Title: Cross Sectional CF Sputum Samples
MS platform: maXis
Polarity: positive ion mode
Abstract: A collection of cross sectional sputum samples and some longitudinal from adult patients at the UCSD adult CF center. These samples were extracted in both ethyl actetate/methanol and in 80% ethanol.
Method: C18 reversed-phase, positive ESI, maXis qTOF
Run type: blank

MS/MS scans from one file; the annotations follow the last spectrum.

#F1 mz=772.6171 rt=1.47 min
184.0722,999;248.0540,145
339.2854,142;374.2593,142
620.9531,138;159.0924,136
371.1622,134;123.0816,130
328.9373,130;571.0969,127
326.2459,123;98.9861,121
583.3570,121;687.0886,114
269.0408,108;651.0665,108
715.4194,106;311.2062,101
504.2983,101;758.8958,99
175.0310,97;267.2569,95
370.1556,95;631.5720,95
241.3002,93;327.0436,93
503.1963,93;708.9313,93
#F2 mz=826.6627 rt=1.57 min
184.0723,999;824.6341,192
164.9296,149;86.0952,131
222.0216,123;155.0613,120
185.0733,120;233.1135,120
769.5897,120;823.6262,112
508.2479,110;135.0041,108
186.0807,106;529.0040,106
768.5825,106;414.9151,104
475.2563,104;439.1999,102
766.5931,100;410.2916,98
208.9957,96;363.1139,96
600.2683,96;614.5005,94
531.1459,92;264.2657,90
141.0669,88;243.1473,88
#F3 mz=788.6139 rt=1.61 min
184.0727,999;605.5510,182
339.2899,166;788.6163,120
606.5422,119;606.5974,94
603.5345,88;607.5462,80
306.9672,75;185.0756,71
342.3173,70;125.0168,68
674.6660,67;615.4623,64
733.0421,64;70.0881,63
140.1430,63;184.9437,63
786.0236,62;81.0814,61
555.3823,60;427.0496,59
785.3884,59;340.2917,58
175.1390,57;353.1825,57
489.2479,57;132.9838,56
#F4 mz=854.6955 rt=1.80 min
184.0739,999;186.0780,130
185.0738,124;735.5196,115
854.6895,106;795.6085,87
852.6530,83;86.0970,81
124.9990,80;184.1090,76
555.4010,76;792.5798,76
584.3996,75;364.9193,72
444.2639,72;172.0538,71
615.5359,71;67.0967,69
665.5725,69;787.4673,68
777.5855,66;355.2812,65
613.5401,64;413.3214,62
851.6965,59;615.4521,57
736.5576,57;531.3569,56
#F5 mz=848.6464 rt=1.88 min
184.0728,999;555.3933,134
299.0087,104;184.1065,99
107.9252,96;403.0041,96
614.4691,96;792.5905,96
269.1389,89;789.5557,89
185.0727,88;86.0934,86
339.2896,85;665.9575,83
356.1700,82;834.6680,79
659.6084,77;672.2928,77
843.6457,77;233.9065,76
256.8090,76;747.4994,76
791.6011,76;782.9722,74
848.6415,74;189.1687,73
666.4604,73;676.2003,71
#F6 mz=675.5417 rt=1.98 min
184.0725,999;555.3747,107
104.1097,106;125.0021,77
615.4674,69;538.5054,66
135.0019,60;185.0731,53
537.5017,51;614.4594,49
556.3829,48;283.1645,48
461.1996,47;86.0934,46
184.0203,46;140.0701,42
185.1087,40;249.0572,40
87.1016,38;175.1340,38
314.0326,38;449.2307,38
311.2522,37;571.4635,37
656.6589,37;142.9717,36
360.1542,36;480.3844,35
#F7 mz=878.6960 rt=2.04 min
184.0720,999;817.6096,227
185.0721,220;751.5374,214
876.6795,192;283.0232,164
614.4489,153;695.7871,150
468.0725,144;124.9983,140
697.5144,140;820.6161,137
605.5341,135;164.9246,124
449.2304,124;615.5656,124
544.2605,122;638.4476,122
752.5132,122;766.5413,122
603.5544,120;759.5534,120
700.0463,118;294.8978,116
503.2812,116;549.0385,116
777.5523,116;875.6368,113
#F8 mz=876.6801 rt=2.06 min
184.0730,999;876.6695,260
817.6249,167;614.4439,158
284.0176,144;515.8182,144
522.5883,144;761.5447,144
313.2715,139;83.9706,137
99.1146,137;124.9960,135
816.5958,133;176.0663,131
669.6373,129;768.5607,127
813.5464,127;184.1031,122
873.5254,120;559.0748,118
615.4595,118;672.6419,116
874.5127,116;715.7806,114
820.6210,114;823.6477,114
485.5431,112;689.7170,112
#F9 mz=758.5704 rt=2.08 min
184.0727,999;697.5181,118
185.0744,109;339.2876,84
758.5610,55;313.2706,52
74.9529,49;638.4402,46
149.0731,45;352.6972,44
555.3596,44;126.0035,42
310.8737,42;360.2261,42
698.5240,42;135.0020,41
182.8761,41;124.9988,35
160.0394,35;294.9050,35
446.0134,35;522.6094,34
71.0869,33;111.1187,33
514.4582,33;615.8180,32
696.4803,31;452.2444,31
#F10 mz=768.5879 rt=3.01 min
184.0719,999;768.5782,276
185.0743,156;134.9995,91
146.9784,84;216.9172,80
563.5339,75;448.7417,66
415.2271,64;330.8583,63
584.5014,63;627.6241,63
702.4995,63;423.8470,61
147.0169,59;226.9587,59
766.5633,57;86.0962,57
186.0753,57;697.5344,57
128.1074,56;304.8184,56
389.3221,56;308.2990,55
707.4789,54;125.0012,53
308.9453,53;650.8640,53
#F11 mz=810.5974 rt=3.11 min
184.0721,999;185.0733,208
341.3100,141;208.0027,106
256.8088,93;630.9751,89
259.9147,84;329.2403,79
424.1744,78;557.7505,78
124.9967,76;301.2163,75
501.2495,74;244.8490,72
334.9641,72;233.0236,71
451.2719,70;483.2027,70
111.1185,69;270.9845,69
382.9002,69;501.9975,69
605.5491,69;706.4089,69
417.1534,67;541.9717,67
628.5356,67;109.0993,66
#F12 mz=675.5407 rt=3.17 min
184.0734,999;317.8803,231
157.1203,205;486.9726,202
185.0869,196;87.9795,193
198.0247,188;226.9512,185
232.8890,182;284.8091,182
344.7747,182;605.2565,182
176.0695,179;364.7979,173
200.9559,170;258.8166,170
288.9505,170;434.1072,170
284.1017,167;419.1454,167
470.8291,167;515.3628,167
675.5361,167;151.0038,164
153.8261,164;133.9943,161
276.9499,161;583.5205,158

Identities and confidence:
F1 (772.6171): ether phosphatidylcholine; PC O-36:2; C44H86NO7P; [M+H]+.
Peaks:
  184.0722 C5H15NO4P+
F2 (826.6627): Lipid: PC O-40:3 (C48H92NO7P, [M+H]+).
Peaks:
  141.0669 C4H14O3P+
  184.0723 C5H15NO4P+
F3 (788.6139): Lipid: PC 36:1 (C44H86NO8P, [M+H]+).
Peaks:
  140.1430 C9H18N+
  184.0727 C5H15NO4P+
  339.2899 C21H39O3+
  342.3173 C24H40N+
  603.5345 C39H71O4+
  605.5510 C39H73O4+
  606.5422 C38H72NO4+
  606.5974 C43H76N+
  788.6163 C44H87NO8P+ precursor
F4 (854.6955): Level 3: PC O-42:3 | C50H96NO7P | [M+H]+.
Peaks:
  86.0970 C5H12N+
  124.9990 C2H6O4P+
  184.0739 C5H15NO4P+
  184.1090 C6H19NO3P+
  413.3214 C31H41+
  615.5359 C40H71O4+
  854.6895 C50H97NO7P+ precursor
F5 (848.6464): No confident match or formula.
F6 (675.5417): Fragments are those of a sphingomyelin. Mass fits SM 32:1;O2, C37H75N2O6P, as [M+H]+. Only the total of carbons and double bonds is known.
Peaks:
  140.0701 C7H10NO2+
  184.0725 C5H15NO4P+
  537.5017 C33H65N2O3+
F7 (878.6960): Level 3: PC O-44:5 | C52H96NO7P | [M+H]+.
Peaks:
  184.0720 C5H15NO4P+
  697.5144 C40H74O7P+
  820.6161 C48H87NO7P+ (loss of C4H10)
F8 (876.6801): [M+H]+ of PC O-44:6, C52H94NO7P (rule-based lipid annotation).
Peaks:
  184.0730 C5H15NO4P+
  313.2715 C19H37O3+
  761.5447 C45H78O7P+
  820.6210 C48H87NO7P+ (loss of C4H8)
  823.6477 C48H90NO7P+•
F9 (758.5704): Lipid: PC 34:2 (C42H80NO8P, [M+H]+).
Peaks:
  184.0727 C5H15NO4P+
  339.2876 C21H39O3+
  697.5181 C40H74O7P+ (loss of C2H7NO)
  758.5610 C42H81NO8P+ precursor
F10 (768.5879): Ion formula C44H83NO7P+; adduct and structure open. Likely class: Glycerophospholipids. (p = 0.97).
Peaks:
  86.0962 C5H12N+
  128.1074 C7H14NO+
  184.0719 C9H12O4+•
  389.3221 C29H41+
  584.5014 C38H66NO3+
  697.5344 C44H74O4P+ (loss of H9NO3)
F11 (810.5974): PC 38:4, C46H84NO8P, [M+H]+; phosphatidylcholine by its class-specific fragments. Sum composition; the individual chains are not resolved.
Peaks:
  184.0721 C5H15NO4P+
  301.2163 C20H29O2+
  341.3100 C24H39N+•
  605.5491 C39H73O4+
F12 (675.5407): Lipid: SM 32:1;O2 (C37H75N2O6P, [M+H]+).
Peaks:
  176.0695 C10H10NO2+
  184.0734 C5H15NO4P+
  583.5205 C36H72O3P+ (loss of CH4N2O3)
  675.5361 C37H76N2O6P+ precursor
